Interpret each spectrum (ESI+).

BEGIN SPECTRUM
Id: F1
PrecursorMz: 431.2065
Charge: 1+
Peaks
91.054   3
105.070   3
107.085   21 <C8H11+>
119.085   100 <C9H11+>
135.080   30 <C9H11O+>
151.076   2
316.792   2
END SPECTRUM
The ion is C24H31O7+. (p = 0.98). RT 3.8 min.

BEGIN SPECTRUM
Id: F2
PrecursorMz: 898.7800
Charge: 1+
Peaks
79.054   7 <C6H7+>
81.070   51 <C6H9+>
83.086   5 <C6H11+>
91.054   3
93.070   15 <C7H9+>
95.085   36 <C7H11+>
97.101   4 <C7H13+>
107.085   4 <C8H11+>
109.101   23 <C8H13+>
119.085   6 <C9H11+>
121.101   9 <C9H13+>
123.117   7 <C9H15+>
133.101   4 <C10H13+>
156.154   4
175.149   4 <C13H19+>
263.238   4 <C18H31O+>
277.058   4
277.275   5
337.269   6
392.988   4
599.505   54 <C39H67O4+>
601.519   100 <C39H69O4+>
END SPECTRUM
C57H104NO6+; most likely C57H100O6 as [M+NH4]+. No structure assigned. Likely class: Glycerolipids. (p = 0.99). RT 7.2 min.

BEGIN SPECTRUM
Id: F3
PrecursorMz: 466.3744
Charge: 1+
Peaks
85.101   6 <C6H13+>
89.060   100
127.149   5 <C9H19+>
133.086   46
177.113   7
182.217   6
239.149   39 <C10H23O6+>
310.067   6
315.291   6 <C19H39O3+ (loss of C5H13NO4)>
421.352   27 <C23H49O6+ (loss of CH3NO)>
427.311   7
END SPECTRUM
C24H52NO7+; most likely C24H48O7 as [M+NH4]+. No structure assigned. (p = 0.94). RT 5.7 min.

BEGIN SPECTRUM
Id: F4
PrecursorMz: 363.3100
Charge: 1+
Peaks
79.920   2
85.101   15 <C6H13+>
89.060   100
90.977   69
107.070   4 <C4H11O3+>
133.086   37
158.964   35
173.042   3
174.076   3
177.112   5
195.123   24 <C8H19O5+ (loss of C12H24)>
226.951   11
286.298   3
317.245   11
346.940   3
END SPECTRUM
C20H43O5+; most likely C20H42O5 as [M+H]+. No structure assigned. (p = 0.96). RT 5.5 min.
Candidates for C20H42O5 [M+H]+, with the chance of each: 3,6,9,12-Tetraoxatetracosan-1-ol, CCCCCCCCCCCCOCCOCCOCCOCCO (30%); 2-[2-[2-[2-(3-methylundecoxy)ethoxy]ethoxy]ethoxy]ethanol, CCCCCCCCC(C)CCOCCOCCOCCOCCO (3%); 2-[2-[2-(2-dodecan-2-yloxyethoxy)ethoxy]ethoxy]ethanol, CCCCCCCCCCC(C)OCCOCCOCCOCCO (3%); not listed (64%)

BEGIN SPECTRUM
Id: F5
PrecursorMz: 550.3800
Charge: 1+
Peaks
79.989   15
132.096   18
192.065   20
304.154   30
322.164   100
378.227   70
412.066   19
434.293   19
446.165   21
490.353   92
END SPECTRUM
Not annotated. RT 5.8 min.

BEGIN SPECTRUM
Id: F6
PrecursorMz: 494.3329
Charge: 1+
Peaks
81.070   5 <C6H9+>
85.028   5 <C4H5O2+>
90.055   12 <C3H8NO2+>
95.085   3
97.102   2
102.055   3
157.829   2
179.178   3
296.257   11 <C18H34NO2+ (loss of C6H14O7)>
301.159   2
314.268   52 <C18H36NO3+ (loss of C6H12O6)>
332.279   100 <C18H38NO4+ (loss of C6H10O5)>
374.290   5 <C20H40NO5+ (loss of C4H8O4)>
494.331   43 <C24H48NO9+ (precursor)>
END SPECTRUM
C24H48NO9+; most likely C24H47NO9 as [M+H]+. No structure assigned. (p = 0.95). RT 4.1 min.

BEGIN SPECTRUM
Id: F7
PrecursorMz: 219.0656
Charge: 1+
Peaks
135.044   4
176.047   16 <C10H8O3+•>
191.070   98 <C11H11O3+ (loss of CO)>
219.065   100 <C12H11O4+ (precursor)>
END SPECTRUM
C12H11O4+; most likely C12H10O4 as [M+H]+. No structure assigned. (p = 0.97). RT 3.2 min.
Candidates for C12H10O4 [M+H]+, with the chance of each: 4-hydroxy-7-methoxy-3-methylnaphthalene-1,2-dione, COc1ccc2c(c1)C(=O)C(=O)C(C)=C2O (9%); 5-hydroxy-2-methoxy-7-methylnaphthalene-1,4-dione, COC1=CC(=O)c2c(O)cc(C)cc2C1=O (5%); 8-Hydroxy-2-methoxy-6-methyl-1,4-naphthoquinone, COC1=CC(=O)c2cc(C)cc(O)c2C1=O (4%); not listed (82%)

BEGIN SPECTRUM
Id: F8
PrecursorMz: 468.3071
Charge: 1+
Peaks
110.071   26 <C5H8N3+>
156.077   16 <C6H10N3O2+>
382.208   5 <C19H30N2O6+•>
422.300   17 <C23H40N3O4+ (loss of CH2O2)>
468.307   100 <C24H42N3O6+ (precursor)>
END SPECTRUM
The ion is C24H42N3O6+. (p = 0.97). RT 3.2 min.
Candidates for C24H41N3O6 [M+H]+, with the chance of each: O=C(O)CCCCCCCCCCCCCCCC(O)C(=O)NC(Cc1cnc[nH]1)C(=O)O (in silico) (10%); CCCCCCCCC1OOC(CCCCCCCC(=O)NC(Cc2cnc[nH]2)C(=O)O)O1 (in silico) (5%); not listed (85%)

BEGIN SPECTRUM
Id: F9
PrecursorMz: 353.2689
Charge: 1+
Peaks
81.070   13 <C6H9+>
93.070   6 <C7H9+>
95.085   10 <C7H11+>
99.080   17 <C6H11O+>
105.070   8 <C8H9+>
107.085   6 <C8H11+>
109.065   12
109.101   10 <C8H13+>
119.086   9 <C9H11+>
121.101   5 <C9H13+>
133.101   7 <C10H13+>
135.117   6 <C10H15+>
139.112   4 <C9H15O+>
145.101   5 <C11H13+>
147.117   7 <C11H15+>
159.117   5 <C12H15+ (loss of C9H22O4)>
161.133   5 <C12H17+ (loss of C9H20O4)>
163.112   5 <C11H15O+ (loss of C10H22O3)>
165.128   57 <C11H17O+ (loss of C10H20O3)>
175.148   5 <C13H19+ (loss of C8H18O4)>
177.127   5 <C12H17O+ (loss of C9H20O3)>
209.190   15
230.140   8
279.195   7 <C17H27O3+ (loss of C4H10O)>
289.252   23 <C20H33O+ (loss of CH2O2 + H2O)>
307.263   5 <C20H35O2+ (loss of CH2O2)>
317.247   81 <C21H33O2+ (loss of 2 H2O)>
335.258   100 <C21H35O3+ (loss of H2O)>
END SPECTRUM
Level 3: related to FA 18:2;O, with +C3H4O (+56.0262 Da). So [M+H]+ of C21H36O4. The link is tentative. RT 5.3 min.

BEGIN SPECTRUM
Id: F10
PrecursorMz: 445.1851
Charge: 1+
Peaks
111.044   5 <C6H7O2+>
119.086   100 <C9H11+>
129.055   6 <C6H9O3+>
131.049   7 <C9H7O+>
133.064   17 <C9H9O+>
135.080   5 <C9H11O+>
141.968   4
147.044   29 <C9H7O2+>
149.060   22 <C9H9O2+>
165.054   5
END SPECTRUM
The ion is C24H29O8+. (p = 0.93). RT 4.1 min.

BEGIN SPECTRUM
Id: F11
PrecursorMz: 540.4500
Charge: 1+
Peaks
83.086   4
85.101   20 <C6H13+>
87.044   4 <C4H7O2+>
89.060   100
95.085   3
97.102   5 <C7H13+>
103.935   3
133.086   62
177.112   17
182.082   3
225.124   16
281.186   13
299.194   7
300.286   4
327.202   14 <C14H31O8+>
337.249   4
372.701   4
400.702   4
411.322   19
495.380   26
523.421   12 <C28H59O8+ (loss of NH3)>
END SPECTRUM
C28H62NO8+; most likely C28H58O8 as [M+NH4]+. No structure assigned. (p = 0.92). RT 5.7 min.
Candidates for C28H58O8 [M+NH4]+, with the chance of each: CCCCCCCCCCCCCCOCCOCCOCCOCCOCCOCCOCCO (53%); not listed (47%)

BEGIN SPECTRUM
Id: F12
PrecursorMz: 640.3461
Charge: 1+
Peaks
80.049   2
81.070   13 <C6H9+>
83.085   3
93.070   5 <C7H9+>
95.085   12 <C7H11+>
106.065   5 <C7H8N+>
109.101   5 <C8H13+>
122.060   35 <C7H8NO+>
133.101   3
134.060   4 <C8H8NO+>
140.071   23 <C7H10NO2+>
147.117   4 <C11H15+>
152.071   22 <C8H10NO2+>
161.134   3
170.081   5 <C8H12NO3+>
188.092   36 <C8H14NO4+>
206.103   5 <C8H16NO5+>
220.036   17 <C7H11NO5P+>
276.063   4
337.274   100 <C21H37O3+>
538.294   33 <C28H45NO7P+ (loss of CH10O5)>
556.303   40 <C28H47NO8P+ (loss of CH8O4)>
556.816   3
END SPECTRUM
C29H55NO12P+; most likely C29H54NO12P as [M+H]+. No structure assigned. (p = 0.92). RT 5.0 min.
Candidates for C29H54NO12P [M+H]+, with the chance of each: CCCCCC=CCC=CCCCCCCCC(=O)OCC(O)COP(=O)(O)OCCNCC1(O)OCC(O)C(O)C1O (39%); CCCCCC=CCC=CCCCCCCCC(=O)OC(CO)COP(=O)(O)OCCNCC1(O)OCC(O)C(O)C1O (27%); Hexosyl LPE 18:2, CCCCCC=CCC=CCCCCCCCC(=O)OC(CO)COP(=O)(O)OCCNC1OC(CO)C(O)C(O)C1O (6%); not listed (28%)

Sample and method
Sample origin: Zea mays, Bacillus subtilis
Instrument: Q-Exactive
Preparation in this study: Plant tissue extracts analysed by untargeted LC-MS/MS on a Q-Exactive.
Material: root
Time: time point T2
Data set: Corn Time Laps II
